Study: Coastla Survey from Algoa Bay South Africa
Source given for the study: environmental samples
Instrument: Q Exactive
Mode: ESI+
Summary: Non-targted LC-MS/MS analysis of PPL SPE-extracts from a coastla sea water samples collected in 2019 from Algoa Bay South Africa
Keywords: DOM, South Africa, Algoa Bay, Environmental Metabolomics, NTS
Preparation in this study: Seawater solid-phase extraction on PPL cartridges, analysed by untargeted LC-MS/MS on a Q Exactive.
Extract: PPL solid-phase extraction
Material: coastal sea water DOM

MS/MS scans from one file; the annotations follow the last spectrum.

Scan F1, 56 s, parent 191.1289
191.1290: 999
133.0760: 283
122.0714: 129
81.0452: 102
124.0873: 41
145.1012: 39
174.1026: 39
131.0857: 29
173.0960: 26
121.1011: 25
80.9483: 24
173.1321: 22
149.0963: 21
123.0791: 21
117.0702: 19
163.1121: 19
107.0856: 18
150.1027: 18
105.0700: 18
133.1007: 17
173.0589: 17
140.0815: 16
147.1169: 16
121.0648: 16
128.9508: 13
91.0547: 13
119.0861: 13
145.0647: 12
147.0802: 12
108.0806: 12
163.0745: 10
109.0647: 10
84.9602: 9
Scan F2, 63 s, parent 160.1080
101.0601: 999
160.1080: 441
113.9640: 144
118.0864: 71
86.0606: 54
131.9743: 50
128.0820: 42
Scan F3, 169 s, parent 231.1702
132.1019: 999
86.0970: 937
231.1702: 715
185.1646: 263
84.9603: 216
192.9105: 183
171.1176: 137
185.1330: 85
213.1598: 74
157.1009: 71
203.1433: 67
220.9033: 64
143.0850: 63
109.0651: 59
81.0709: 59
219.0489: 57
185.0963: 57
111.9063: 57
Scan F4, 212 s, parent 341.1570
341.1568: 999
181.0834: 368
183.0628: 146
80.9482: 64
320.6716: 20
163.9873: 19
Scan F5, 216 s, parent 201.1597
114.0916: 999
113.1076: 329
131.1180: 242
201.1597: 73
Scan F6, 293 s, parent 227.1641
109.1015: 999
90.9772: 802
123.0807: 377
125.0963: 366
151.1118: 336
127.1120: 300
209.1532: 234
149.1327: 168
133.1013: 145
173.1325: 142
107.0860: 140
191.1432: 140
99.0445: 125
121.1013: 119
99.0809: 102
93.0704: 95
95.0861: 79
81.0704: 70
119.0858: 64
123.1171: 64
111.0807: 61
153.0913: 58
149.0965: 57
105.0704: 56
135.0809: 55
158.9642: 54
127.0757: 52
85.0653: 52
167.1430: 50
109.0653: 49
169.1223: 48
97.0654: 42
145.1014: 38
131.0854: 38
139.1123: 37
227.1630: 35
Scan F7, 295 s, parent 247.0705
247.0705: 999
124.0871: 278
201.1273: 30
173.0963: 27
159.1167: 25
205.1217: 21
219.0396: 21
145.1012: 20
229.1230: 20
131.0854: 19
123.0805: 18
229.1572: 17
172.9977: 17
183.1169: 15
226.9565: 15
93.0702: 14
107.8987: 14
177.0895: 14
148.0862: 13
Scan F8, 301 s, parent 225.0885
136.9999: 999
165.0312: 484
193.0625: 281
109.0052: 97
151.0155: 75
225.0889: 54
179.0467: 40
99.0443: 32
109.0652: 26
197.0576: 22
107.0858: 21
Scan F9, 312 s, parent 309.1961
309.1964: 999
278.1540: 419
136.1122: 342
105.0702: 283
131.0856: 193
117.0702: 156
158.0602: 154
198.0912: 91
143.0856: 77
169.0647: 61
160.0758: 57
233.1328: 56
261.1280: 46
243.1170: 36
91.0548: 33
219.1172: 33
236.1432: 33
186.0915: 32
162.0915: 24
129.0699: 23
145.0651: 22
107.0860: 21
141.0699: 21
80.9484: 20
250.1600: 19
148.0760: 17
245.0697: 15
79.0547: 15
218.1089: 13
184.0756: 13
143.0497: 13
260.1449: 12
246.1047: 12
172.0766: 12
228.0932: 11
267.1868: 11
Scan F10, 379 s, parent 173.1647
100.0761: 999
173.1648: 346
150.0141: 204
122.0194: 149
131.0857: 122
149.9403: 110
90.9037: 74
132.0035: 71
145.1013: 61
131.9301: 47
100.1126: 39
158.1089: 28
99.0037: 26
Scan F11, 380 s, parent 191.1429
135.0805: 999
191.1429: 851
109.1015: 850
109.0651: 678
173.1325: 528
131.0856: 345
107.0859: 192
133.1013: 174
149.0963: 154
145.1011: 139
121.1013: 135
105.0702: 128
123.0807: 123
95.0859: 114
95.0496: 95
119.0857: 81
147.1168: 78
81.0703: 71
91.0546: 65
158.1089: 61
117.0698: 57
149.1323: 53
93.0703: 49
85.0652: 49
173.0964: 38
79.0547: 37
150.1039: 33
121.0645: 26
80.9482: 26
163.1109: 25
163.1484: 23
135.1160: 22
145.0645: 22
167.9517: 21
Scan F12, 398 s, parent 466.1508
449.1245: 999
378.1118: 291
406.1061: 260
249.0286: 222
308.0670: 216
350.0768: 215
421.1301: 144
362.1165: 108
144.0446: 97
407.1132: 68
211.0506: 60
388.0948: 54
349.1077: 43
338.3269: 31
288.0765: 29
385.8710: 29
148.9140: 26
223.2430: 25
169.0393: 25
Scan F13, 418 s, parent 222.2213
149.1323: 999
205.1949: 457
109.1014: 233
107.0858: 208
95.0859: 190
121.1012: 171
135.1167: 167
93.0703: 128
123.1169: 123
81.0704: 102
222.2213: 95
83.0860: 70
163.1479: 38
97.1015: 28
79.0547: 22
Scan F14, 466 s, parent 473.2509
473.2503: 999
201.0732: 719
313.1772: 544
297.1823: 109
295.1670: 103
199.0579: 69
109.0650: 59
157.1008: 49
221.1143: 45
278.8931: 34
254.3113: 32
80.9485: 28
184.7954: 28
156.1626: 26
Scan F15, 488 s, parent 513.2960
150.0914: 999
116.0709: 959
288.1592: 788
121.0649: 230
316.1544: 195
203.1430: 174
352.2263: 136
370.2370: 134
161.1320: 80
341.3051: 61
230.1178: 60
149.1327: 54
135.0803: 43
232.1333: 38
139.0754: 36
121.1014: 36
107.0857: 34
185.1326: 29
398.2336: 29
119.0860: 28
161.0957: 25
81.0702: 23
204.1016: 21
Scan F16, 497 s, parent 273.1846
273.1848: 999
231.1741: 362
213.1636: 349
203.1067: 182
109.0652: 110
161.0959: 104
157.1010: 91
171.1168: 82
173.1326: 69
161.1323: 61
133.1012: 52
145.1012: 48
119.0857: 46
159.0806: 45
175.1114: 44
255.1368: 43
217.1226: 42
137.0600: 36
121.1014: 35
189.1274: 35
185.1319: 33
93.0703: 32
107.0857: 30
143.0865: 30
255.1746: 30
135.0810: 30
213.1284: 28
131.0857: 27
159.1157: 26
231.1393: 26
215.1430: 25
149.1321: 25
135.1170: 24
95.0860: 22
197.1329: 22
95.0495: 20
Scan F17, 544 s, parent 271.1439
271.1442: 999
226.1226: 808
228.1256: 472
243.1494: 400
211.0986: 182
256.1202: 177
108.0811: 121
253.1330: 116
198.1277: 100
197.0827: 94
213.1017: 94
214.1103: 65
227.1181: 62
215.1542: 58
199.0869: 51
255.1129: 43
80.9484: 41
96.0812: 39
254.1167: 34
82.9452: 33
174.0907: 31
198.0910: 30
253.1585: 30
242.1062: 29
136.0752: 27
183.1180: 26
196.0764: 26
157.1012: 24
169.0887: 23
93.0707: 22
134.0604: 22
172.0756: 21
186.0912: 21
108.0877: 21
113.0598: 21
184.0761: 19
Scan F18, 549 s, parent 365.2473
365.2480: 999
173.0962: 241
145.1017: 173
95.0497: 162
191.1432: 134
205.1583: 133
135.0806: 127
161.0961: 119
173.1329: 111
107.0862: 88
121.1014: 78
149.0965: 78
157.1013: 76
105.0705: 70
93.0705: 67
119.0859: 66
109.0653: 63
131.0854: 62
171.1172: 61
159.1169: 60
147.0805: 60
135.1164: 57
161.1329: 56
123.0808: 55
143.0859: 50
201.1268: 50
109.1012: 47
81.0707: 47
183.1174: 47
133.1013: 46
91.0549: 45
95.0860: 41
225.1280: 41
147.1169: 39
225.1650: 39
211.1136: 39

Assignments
F1 (191.1289): Composition C10H15N4+; not identified further. Estimated probability 0.96.
Peaks: 81.0452 C4H5N2+ (loss of C6H10N2) | 91.0547 C7H7+ (loss of C3H8N4) | 105.0700 C8H9+ (loss of C2H6N4) | 107.0856 C8H11+ (loss of C2H4N4) | 108.0806 C7H10N+ (loss of C3H5N3) | 122.0714 C6H8N3+ (loss of C4H7N) | 124.0873 C6H10N3+ (loss of C4H5N) | 133.0760 C8H9N2+ (loss of C2H6N2) | 150.1027 C8H12N3+ (loss of C2H3N) | 174.1026 C10H12N3+ (loss of NH3) | 191.1290 C10H15N4+ (precursor)
F2 (160.1080): Likely formula C6H13N3O2 ([M+H]+, ion C6H14N3O2+).
Peaks: 86.0606 C4H8NO+ (loss of C2H6N2O) | 101.0601 C5H9O2+ (loss of CH5N3) | 118.0864 C5H12NO2+ (loss of CH2N2) | 128.0820 C5H10N3O+ (loss of CH4O) | 160.1080 C6H14N3O2+ (precursor)
Ranked candidates for C6H13N3O2 [M+H]+: Guanidinobutyric acid methyl ester, COC(=O)CCCNC(=N)N 0.37 | delta-guanidinovaleric acid, N=C(N)NCCCCC(=O)O 0.07 | something else 0.56
F3 (231.1702): Likely formula C11H22N2O3 ([M+H]+, ion C11H23N2O3+). Likely class: Carboxylic acids and derivatives. Estimated probability 0.96.
Peaks: 81.0709 C6H9+ (loss of C5H14N2O3) | 86.0970 C5H12N+ (loss of C6H11NO3) | 109.0651 C7H9O+ (loss of C4H14N2O2) | 132.1019 C6H14NO2+ (loss of C5H9NO) | 185.1646 C10H21N2O+ (loss of CH2O2) | 213.1598 C11H21N2O2+ (loss of H2O) | 231.1702 C11H23N2O3+ (precursor)
Ranked candidates for C11H22N2O3 [M+H]+: Valylleucine, CC(C)CC(NC(=O)C(N)C(C)C)C(=O)O 0.06 | ValylIsoleucine, CCC(C)C(NC(=O)C(N)C(C)C)C(=O)O 0.06 | something else 0.88
F4 (341.1570): Composition C15H26NaO7+; not identified further. Estimated probability 0.92.
Peaks: 181.0834 C8H14NaO3+ (loss of C7H12O4) | 183.0628 C7H12NaO4+ (loss of C8H14O3) | 341.1568 C15H26NaO7+ (precursor)
F5 (201.1597): Likely formula C10H20N2O2 ([M+H]+, ion C10H21N2O2+). Estimated probability 0.98.
Peaks: 113.1076 C6H13N2+ (loss of C4H8O2) | 114.0916 C6H12NO+ (loss of C4H9NO) | 131.1180 C6H15N2O+ (loss of C4H6O) | 201.1597 C10H21N2O2+ (precursor)
F6 (227.1641): Likely formula C13H22O3 ([M+H]+, ion C13H23O3+).
Peaks: 81.0704 C6H9+ (loss of C7H14O3) | 85.0653 C5H9O+ (loss of C8H14O2) | 93.0704 C7H9+ (loss of C6H14O3) | 95.0861 C7H11+ (loss of C6H12O3) | 97.0654 C6H9O+ (loss of C7H14O2) | 99.0445 C5H7O2+ (loss of C8H16O) | 99.0809 C6H11O+ (loss of C7H12O2) | 105.0704 C8H9+ (loss of C5H14O3) | 107.0860 C8H11+ (loss of C5H12O3) | 109.0653 C7H9O+ (loss of C6H14O2) | 109.1015 C8H13+ (loss of C5H10O3) | 111.0807 C7H11O+ (loss of C6H12O2) | 119.0858 C9H11+ (loss of C4H12O3) | 123.0807 C8H11O+ (loss of C5H12O2) | 123.1171 C9H15+ (loss of C4H8O3) | 125.0963 C8H13O+ (loss of C5H10O2) | 127.0757 C7H11O2+ (loss of C6H12O) | 127.1120 C8H15O+ (loss of C5H8O2) | 133.1013 C10H13+ (loss of C3H10O3) | 149.0965 C10H13O+ (loss of C3H10O2) | 149.1327 C11H17+ (loss of C2H6O3) | 151.1118 C10H15O+ (loss of C3H8O2) | 153.0913 C9H13O2+ (loss of C4H10O) | 167.1430 C11H19O+ (loss of C2H4O2) | 169.1223 C10H17O2+ (loss of C3H6O) | 173.1325 C13H17+ (loss of 3 H2O) | 191.1432 C13H19O+ (loss of 2 H2O) | 209.1532 C13H21O2+ (loss of H2O) | 227.1630 C13H23O3+ (precursor)
F7 (247.0705): Likely formula C8H17O5P ([M+Na]+, ion C8H17NaO5P+). This ion alone may not settle the call.
Peaks: 93.0702 C7H9+ (loss of CH8NaO5P) | 123.0805 C8H11O+ (loss of H6NaO4P) | 172.9977 C4H7NaO4P+ (loss of C4H10O) | 219.0396 C6H13NaO5P+ (loss of C2H4) | 247.0705 C8H17NaO5P+ (precursor)
F8 (225.0885): Likely formula C8H17O5P ([M+H]+, ion C8H18O5P+). Estimated probability 0.99.
Peaks: 109.0052 C2H6O3P+ (loss of C6H12O2) | 136.9999 C3H6O4P+ (loss of C5H12O) | 151.0155 C4H8O4P+ (loss of C4H10O) | 165.0312 C5H10O4P+ (loss of C3H8O) | 179.0467 C6H12O4P+ (loss of C2H6O) | 193.0625 C7H14O4P+ (loss of CH4O) | 225.0889 C8H18O5P+ (precursor)
Ranked candidates for C8H17O5P [M+H]+: methyl 3-diethoxyphosphorylpropanoate, CCOP(=O)(CCC(=O)OC)OCC 0.17 | 1-diethoxyphosphoryl-3-methoxypropan-2-one, CCOP(=O)(CC(=O)COC)OCC 0.06 | something else 0.77
F9 (309.1961): Composition C20H25N2O+; not identified further. Estimated probability 0.95.
Peaks: 91.0548 C7H7+ | 105.0702 C8H9+ | 107.0860 C8H11+ | 117.0702 C9H9+ (loss of C11H16N2O) | 129.0699 C10H9+ (loss of C10H16N2O) | 131.0856 C10H11+ (loss of C10H14N2O) | 136.1122 C9H14N+ (loss of C11H11NO) | 141.0699 C11H9+ (loss of C9H16N2O) | 143.0856 C11H11+ (loss of C9H14N2O) | 145.0651 C10H9O+ (loss of C10H16N2) | 148.0760 C9H10NO+ (loss of C11H15N) | 158.0602 C10H8NO+ (loss of C10H17N) | 160.0758 C10H10NO+ (loss of C10H15N) | 162.0915 C10H12NO+ (loss of C10H13N) | 169.0647 C12H9O+ (loss of C8H16N2) | 186.0915 C12H12NO+ (loss of C8H13N) | 198.0912 C13H12NO+ (loss of C7H13N) | 219.1172 C17H15+ (loss of C3H10N2O) | 233.1328 C18H17+ (loss of C2H8N2O) | 236.1432 C17H18N+ (loss of C3H7NO) | 250.1600 C18H20N+ (loss of C2H5NO) | 278.1540 C19H20NO+ (loss of CH5N) | 309.1964 C20H25N2O+ (precursor)
F10 (173.1647): Likely formula C9H20N2O ([M+H]+, ion C9H21N2O+).
Peaks: 100.0761 C5H10NO+ (loss of C4H11N) | 173.1648 C9H21N2O+ (precursor)
F11 (191.1429): Composition C13H19O+; not identified further.
Peaks: 81.0703 C6H9+ (loss of C7H10O) | 85.0652 C5H9O+ (loss of C8H10) | 91.0546 C7H7+ (loss of C6H12O) | 93.0703 C7H9+ (loss of C6H10O) | 95.0496 C6H7O+ (loss of C7H12) | 95.0859 C7H11+ (loss of C6H8O) | 105.0702 C8H9+ (loss of C5H10O) | 107.0859 C8H11+ (loss of C5H8O) | 109.0651 C7H9O+ (loss of C6H10) | 109.1015 C8H13+ (loss of C5H6O) | 117.0698 C9H9+ (loss of C4H10O) | 119.0857 C9H11+ (loss of C4H8O) | 123.0807 C8H11O+ (loss of C5H8) | 131.0856 C10H11+ (loss of C3H8O) | 133.1013 C10H13+ (loss of C3H6O) | 135.0805 C9H11O+ (loss of C4H8) | 145.1011 C11H13+ (loss of C2H6O) | 147.1168 C11H15+ (loss of C2H4O) | 149.0963 C10H13O+ (loss of C3H6) | 149.1323 C11H17+ (loss of C2H2O) | 173.1325 C13H17+ (loss of H2O) | 191.1429 C13H19O+ (precursor)
Ranked candidates for C13H18O [M+H]+: 4-(2,6,6-trimethylcyclohex-2-en-1-ylidene)but-3-en-2-one, CC(=O)C=C=C1C(C)=CCCC1(C)C 0.23 | 4-(6,6-dimethyl-2-bicyclo[3.1.1]hept-2-enyl)but-3-en-2-one, CC(=O)C=CC1=CCC2CC1C2(C)C 0.08 | something else 0.69
F12 (466.1508): Formula C22H26N3O5P ([M+Na]+), rings plus double bonds: 12. No structure assigned.
Peaks: 144.0446 C9H6NO+ | 249.0286 C10H11NaO4P+ | 362.1165 C18H21NO5P+ (loss of C4H5N2Na) | 378.1118 C19H20N2NaO3P+• | 406.1061 C20H20N2NaO4P+• | 407.1132 C20H21N2NaO4P+ (loss of C2H5NO) | 421.1301 C21H23N2NaO4P+ (loss of CH3NO) | 449.1245 C22H23N2NaO5P+ (loss of NH3)
F13 (222.2213): Composition C15H28N+; not identified further.
Peaks: 81.0704 C6H9+ (loss of C9H19N) | 83.0860 C6H11+ (loss of C9H17N) | 93.0703 C7H9+ (loss of C8H19N) | 95.0859 C7H11+ (loss of C8H17N) | 107.0858 C8H11+ (loss of C7H17N) | 109.1014 C8H13+ (loss of C7H15N) | 123.1169 C9H15+ (loss of C6H13N) | 135.1167 C10H15+ (loss of C5H13N) | 149.1323 C11H17+ (loss of C4H11N) | 205.1949 C15H25+ (loss of NH3) | 222.2213 C15H28N+ (precursor)
F14 (473.2509): Likely formula C25H38O7 ([M+Na]+, ion C25H38NaO7+). Estimated probability 0.96.
Peaks: 109.0650 C7H9O+ | 157.1008 C12H13+ | 199.0579 C7H12NaO5+ | 201.0732 C7H14NaO5+ | 295.1670 C18H24NaO2+ (loss of C7H14O5) | 297.1823 C18H26NaO2+ (loss of C7H12O5) | 313.1772 C18H26NaO3+ (loss of C7H12O4) | 473.2503 C25H38NaO7+ (precursor)
F15 (513.2960): Likely formula C29H40N2O6 ([M+H]+, ion C29H41N2O6+).
Peaks: 116.0709 C5H10NO2+ | 121.0649 C8H9O+ | 135.0803 C9H11O+ | 149.1327 C11H17+ | 150.0914 C9H12NO+ | 161.1320 C12H17+ | 203.1430 C14H19O+ | 230.1178 C14H16NO2+ | 288.1592 C17H22NO3+ | 316.1544 C18H22NO4+ (loss of C11H19NO2)
F16 (273.1846): Composition C18H25O2+; not identified further. Estimated probability 1.00.
Peaks: 93.0703 C7H9+ (loss of C11H16O2) | 95.0495 C6H7O+ (loss of C12H18O) | 95.0860 C7H11+ (loss of C11H14O2) | 107.0857 C8H11+ (loss of C10H14O2) | 109.0652 C7H9O+ (loss of C11H16O) | 119.0857 C9H11+ (loss of C9H14O2) | 131.0857 C10H11+ (loss of C8H14O2) | 133.1012 C10H13+ (loss of C8H12O2) | 135.0810 C9H11O+ (loss of C9H14O) | 135.1170 C10H15+ (loss of C8H10O2) | 137.0600 C8H9O2+ (loss of C10H16) | 143.0865 C11H11+ (loss of C7H14O2) | 145.1012 C11H13+ (loss of C7H12O2) | 149.1321 C11H17+ (loss of C7H8O2) | 157.1010 C12H13+ (loss of C6H12O2) | 159.0806 C11H11O+ (loss of C7H14O) | 161.0959 C11H13O+ (loss of C7H12O) | 161.1323 C12H17+ (loss of C6H8O2) | 171.1168 C13H15+ (loss of C5H10O2) | 173.1326 C13H17+ (loss of C5H8O2) | 175.1114 C12H15O+ (loss of C6H10O) | 185.1319 C14H17+ (loss of C4H8O2) | 189.1274 C13H17O+ (loss of C5H8O) | 197.1329 C15H17+ (loss of C3H8O2) | 203.1067 C13H15O2+ (loss of C5H10) | 213.1284 C15H17O+ (loss of C3H8O) | 213.1636 C16H21+ (loss of C2H4O2) | 215.1430 C15H19O+ (loss of C3H6O) | 217.1226 C14H17O2+ (loss of C4H8) | 231.1393 C15H19O2+ (loss of C3H6) | 231.1741 C16H23O+ (loss of C2H2O) | 255.1746 C18H23O+ (loss of H2O) | 273.1848 C18H25O2+ (precursor)
F17 (271.1439): Likely formula C16H18N2O2 ([M+H]+, ion C16H19N2O2+). Estimated probability 0.84.
Peaks: 96.0812 C6H10N+ (loss of C10H9NO2) | 108.0811 C7H10N+ (loss of C9H9NO2) | 198.1277 C14H16N+ (loss of C2H3NO2) | 199.0869 C12H11N2O+ (loss of C4H8O) | 211.0986 C14H13NO+• | 215.1542 C14H19N2+ (loss of C2O2) | 226.1226 C15H16NO+ (loss of CH3NO) | 227.1181 C14H15N2O+ (loss of C2H4O) | 228.1256 C14H16N2O+• | 243.1494 C15H19N2O+ (loss of CO) | 255.1129 C15H15N2O2+ (loss of CH4) | 256.1202 C15H16N2O2+• | 271.1442 C16H19N2O2+ (precursor)
F18 (365.2473): Composition C25H33O2+; not identified further. Estimated probability 1.00.
Peaks: 81.0707 C6H9+ | 91.0549 C7H7+ | 93.0705 C7H9+ | 95.0497 C6H7O+ | 95.0860 C7H11+ | 105.0705 C8H9+ | 107.0862 C8H11+ | 109.0653 C7H9O+ | 109.1012 C8H13+ | 119.0859 C9H11+ | 123.0808 C8H11O+ | 131.0854 C10H11+ | 133.1013 C10H13+ | 135.0806 C9H11O+ | 135.1164 C10H15+ | 143.0859 C11H11+ | 145.1017 C11H13+ | 147.0805 C10H11O+ | 147.1169 C11H15+ | 149.0965 C10H13O+ | 157.1013 C12H13+ | 159.1169 C12H15+ | 161.0961 C11H13O+ | 161.1329 C12H17+ | 171.1172 C13H15+ (loss of C12H18O2) | 173.0962 C12H13O+ (loss of C13H20O) | 173.1329 C13H17+ (loss of C12H16O2) | 183.1174 C14H15+ (loss of C11H18O2) | 191.1432 C13H19O+ (loss of C12H14O) | 201.1268 C14H17O+ (loss of C11H16O) | 205.1583 C14H21O+ (loss of C11H12O) | 225.1280 C16H17O+ (loss of C9H16O) | 225.1650 C17H21+ (loss of C8H12O2) | 365.2480 C25H33O2+ (precursor)
